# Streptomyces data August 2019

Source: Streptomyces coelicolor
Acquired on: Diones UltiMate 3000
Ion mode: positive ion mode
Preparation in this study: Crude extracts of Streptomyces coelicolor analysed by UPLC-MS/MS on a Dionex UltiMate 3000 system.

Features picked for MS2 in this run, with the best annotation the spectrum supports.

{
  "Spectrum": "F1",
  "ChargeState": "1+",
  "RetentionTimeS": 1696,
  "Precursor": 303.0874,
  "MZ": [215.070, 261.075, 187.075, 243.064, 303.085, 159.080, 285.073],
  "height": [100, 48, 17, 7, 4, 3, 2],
  "ion": ["C13H11O3+ (C3H4O3 lost)", "C14H13O5+ (C2H2O lost)", "C12H11O2+", "C14H11O4+ (C2H4O2 lost)", "C16H15O6+ precursor", "", ""]
}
Ion C16H15O6+, likely [M+H]+ of C16H14O6; structure open. (p = 0.97)

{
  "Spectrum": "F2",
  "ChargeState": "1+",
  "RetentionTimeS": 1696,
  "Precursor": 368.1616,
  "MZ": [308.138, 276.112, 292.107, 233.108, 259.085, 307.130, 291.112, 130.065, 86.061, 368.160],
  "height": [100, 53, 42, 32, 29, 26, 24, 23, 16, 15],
  "ion": ["C18H18N3O2+ (C2H4O2 lost)", "C17H14N3O+ (C3H8O3 lost)", "C17H14N3O2+ (C3H8O2 lost)", "C16H13N2+", "C17H11N2O+", "", "C18H15N2O2+ (C2H7NO2 lost)", "C9H8N+", "C4H8NO+", "C20H22N3O4+ precursor"]
}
Ion C20H22N3O4+, likely [M+H]+ of C20H21N3O4; structure open. (p = 0.92)

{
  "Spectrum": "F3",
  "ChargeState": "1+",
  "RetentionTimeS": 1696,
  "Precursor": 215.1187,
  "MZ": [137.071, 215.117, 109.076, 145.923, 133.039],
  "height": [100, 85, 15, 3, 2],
  "ion": ["C7H9N2O+ (C6H6 lost)", "C13H15N2O+ precursor", "C6H9N2+", "", ""]
}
Ion C13H15N2O+, likely [M+H]+ of C13H14N2O; structure open. (p = 0.91).
Chance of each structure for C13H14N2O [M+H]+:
47% Butrepyrazinone, Cc1nc(Cc2ccccc2)c(=O)[nH]c1C
10% 2-amino-3-benzyl-6-methyl-1H-pyridin-4-one, Cc1cc(=O)c(Cc2ccccc2)c(N)[nH]1
43% other
